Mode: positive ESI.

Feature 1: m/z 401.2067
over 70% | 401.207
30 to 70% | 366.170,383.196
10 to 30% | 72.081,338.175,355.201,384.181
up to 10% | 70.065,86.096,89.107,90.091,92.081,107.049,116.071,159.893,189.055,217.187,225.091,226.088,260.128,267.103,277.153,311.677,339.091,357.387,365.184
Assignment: Ion C22H29N2O5+, likely [M+H]+ of C22H28N2O5; structure open. It comes off at 9.1 min.
Annotated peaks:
  m/z 401.207 C22H29N2O5+ precursor
  m/z 384.181 C22H26NO5+
  m/z 383.196 C22H27N2O4+
  m/z 366.170 C22H24NO4+
  m/z 355.201 C21H27N2O3+
  m/z 338.175 C21H24NO3+
  m/z 260.128 C15H18NO3+
  m/z 225.091 C15H13O2+
  m/z 116.071 C5H10NO2+
  m/z 107.049 C7H7O+
  m/z 89.107 C4H13N2+
  m/z 86.096 C5H12N+
  m/z 72.081 C4H10N+
  m/z 70.065 C4H8N+

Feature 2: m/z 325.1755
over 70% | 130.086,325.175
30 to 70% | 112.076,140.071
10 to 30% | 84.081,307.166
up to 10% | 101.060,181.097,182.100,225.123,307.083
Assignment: Best ion formula, uncertain: C16H25N2O5+. It comes off at 9.0 min.
Annotated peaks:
  m/z 325.175 C16H25N2O5+ precursor
  m/z 307.166 C16H23N2O4+
  m/z 181.097 C9H13N2O2+
  m/z 140.071 C7H10NO2+
  m/z 130.086 C6H12NO2+
  m/z 112.076 C6H10NO+
  m/z 84.081 C5H10N+

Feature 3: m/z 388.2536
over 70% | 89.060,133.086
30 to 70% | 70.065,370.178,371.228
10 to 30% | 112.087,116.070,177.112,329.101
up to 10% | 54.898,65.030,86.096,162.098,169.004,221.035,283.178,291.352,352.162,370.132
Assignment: The ion is C16H38NO9+. It comes off at 9.1 min.
Annotated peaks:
  m/z 371.228 C16H35O9+
  m/z 177.112 C8H17O4+
  m/z 133.086 C6H13O3+
  m/z 89.060 C4H9O2+

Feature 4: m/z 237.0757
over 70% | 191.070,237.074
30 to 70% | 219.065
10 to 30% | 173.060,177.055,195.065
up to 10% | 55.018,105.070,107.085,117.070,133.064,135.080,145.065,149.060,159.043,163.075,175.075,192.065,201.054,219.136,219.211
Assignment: The ion is C12H13O5+. It comes off at 9.1 min.
Annotated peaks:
  m/z 237.074 C12H13O5+ precursor
  m/z 219.065 C12H11O4+
  m/z 195.065 C10H11O4+
  m/z 191.070 C11H11O3+
  m/z 177.055 C10H9O3+
  m/z 175.075 C11H11O2+
  m/z 173.060 C11H9O2+
  m/z 163.075 C10H11O2+
  m/z 145.065 C10H9O+
  m/z 117.070 C9H9+

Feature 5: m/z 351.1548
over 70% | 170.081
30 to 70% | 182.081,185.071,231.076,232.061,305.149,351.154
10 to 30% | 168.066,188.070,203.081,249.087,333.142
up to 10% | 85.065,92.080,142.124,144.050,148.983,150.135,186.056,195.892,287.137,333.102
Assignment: The ion is C17H23N2O6+. Likely class: Carboxylic acids and derivatives. It comes off at 9.0 min.
Annotated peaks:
  m/z 351.154 C17H23N2O6+ precursor
  m/z 305.149 C16H21N2O4+
  m/z 249.087 C12H13N2O4+
  m/z 232.061 C12H10NO4+
  m/z 231.076 C12H11N2O3+
  m/z 203.081 C11H11N2O2+
  m/z 188.070 C11H10NO2+
  m/z 186.056 C11H8NO2+
  m/z 185.071 C11H9N2O+
  m/z 182.081 C9H12NO3+
  m/z 170.081 C8H12NO3+
  m/z 168.066 C8H10NO3+
  m/z 148.983 C2HN2O6+
  m/z 85.065 C5H9O+

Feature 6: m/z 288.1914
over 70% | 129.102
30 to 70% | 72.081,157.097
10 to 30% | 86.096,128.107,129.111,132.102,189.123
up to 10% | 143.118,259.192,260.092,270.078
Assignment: Ion C13H26N3O4+, likely [M+H]+ of C13H25N3O4; structure open. It comes off at 9.0 min.
Annotated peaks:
  m/z 189.123 C8H17N2O3+
  m/z 157.097 C7H13N2O2+
  m/z 143.118 C7H15N2O+
  m/z 132.102 C6H14NO2+
  m/z 129.102 C6H13N2O+
  m/z 128.107 C7H14NO+
  m/z 86.096 C5H12N+
  m/z 72.081 C4H10N+
Structure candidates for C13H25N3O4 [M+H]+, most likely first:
  Gly-Val-Leu, CC(C)CC(NC(=O)C(NC(=O)CN)C(C)C)C(=O)O, p=0.32
  Gly-Val-Ile, CCC(C)C(NC(=O)C(NC(=O)CN)C(C)C)C(=O)O, p=0.07
  something else, p=0.61

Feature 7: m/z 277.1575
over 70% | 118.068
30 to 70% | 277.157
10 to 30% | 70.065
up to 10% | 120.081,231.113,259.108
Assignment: Ion C12H25N2O3S+, likely [M+H]+ of C12H24N2O3S; structure open. It comes off at 9.1 min.
Annotated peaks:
  m/z 277.157 C12H25N2O3S+ precursor
  m/z 120.081 C8H10N+
  m/z 118.068 C5H12NS+
  m/z 70.065 C4H8N+
Structure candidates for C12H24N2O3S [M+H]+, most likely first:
  CCC(C)C(NC(=O)C(CCSC)NC)C(=O)O (in silico), p=0.15
  CNC(CCSC)C(=O)NC(CC(C)C)C(=O)O (in silico), p=0.04
  something else, p=0.81

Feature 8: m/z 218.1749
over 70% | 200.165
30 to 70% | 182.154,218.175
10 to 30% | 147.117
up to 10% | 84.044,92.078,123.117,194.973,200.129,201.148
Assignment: Ion C11H24NO3+, likely [M+H]+ of C11H23NO3; structure open. It comes off at 9.1 min.
Annotated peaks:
  m/z 218.175 C11H24NO3+ precursor
  m/z 201.148 C11H21O3+
  m/z 200.165 C11H22NO2+
  m/z 182.154 C11H20NO+
  m/z 147.117 C11H15+
  m/z 123.117 C9H15+
  m/z 84.044 C4H6NO+
Structure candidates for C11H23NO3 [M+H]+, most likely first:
  11-amino-10-hydroxyundecanoic acid, NCC(O)CCCCCCCCC(=O)O, p=0.20
  something else, p=0.80

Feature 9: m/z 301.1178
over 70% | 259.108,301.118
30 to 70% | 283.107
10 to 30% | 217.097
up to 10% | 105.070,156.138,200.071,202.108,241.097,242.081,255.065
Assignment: The ion is C16H17N2O4+. It comes off at 9.1 min.
Annotated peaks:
  m/z 301.118 C16H17N2O4+ precursor
  m/z 283.107 C16H15N2O3+
  m/z 259.108 C14H15N2O3+
  m/z 255.065 C15H11O4+
  m/z 242.081 C14H12NO3+
  m/z 241.097 C14H13N2O2+
  m/z 217.097 C12H13N2O2+
  m/z 200.071 C12H10NO2+
  m/z 105.070 C8H9+

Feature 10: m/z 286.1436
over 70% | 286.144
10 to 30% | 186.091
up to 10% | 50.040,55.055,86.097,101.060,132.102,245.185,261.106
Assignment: The ion is C17H20NO3+. It comes off at 9.0 min.
Annotated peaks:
  m/z 286.144 C17H20NO3+ precursor
  m/z 186.091 C12H12NO+
  m/z 132.102 C6H14NO2+
  m/z 101.060 C5H9O2+
  m/z 86.097 C5H12N+
  m/z 55.055 C4H7+

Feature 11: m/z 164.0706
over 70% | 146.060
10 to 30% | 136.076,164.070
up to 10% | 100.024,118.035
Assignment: The ion is C9H10NO2+. It comes off at 9.0 min.
Annotated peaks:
  m/z 164.070 C9H10NO2+ precursor
  m/z 146.060 C9H8NO+
  m/z 136.076 C8H10NO+

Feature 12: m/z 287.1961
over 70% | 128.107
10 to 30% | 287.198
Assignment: Ion C14H27N2O4+, likely [M+H]+ of C14H26N2O4; structure open. It comes off at 9.0 min.
Annotated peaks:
  m/z 287.198 C14H27N2O4+ precursor
  m/z 128.107 C7H14NO+

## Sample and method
Source: Homo sapiens
Preparation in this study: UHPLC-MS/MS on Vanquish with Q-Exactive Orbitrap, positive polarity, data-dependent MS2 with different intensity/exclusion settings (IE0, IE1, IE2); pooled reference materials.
Material: stool
Extract: lyophilized
Method: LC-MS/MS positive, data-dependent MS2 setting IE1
Treatment: omnivore diet
Dataset: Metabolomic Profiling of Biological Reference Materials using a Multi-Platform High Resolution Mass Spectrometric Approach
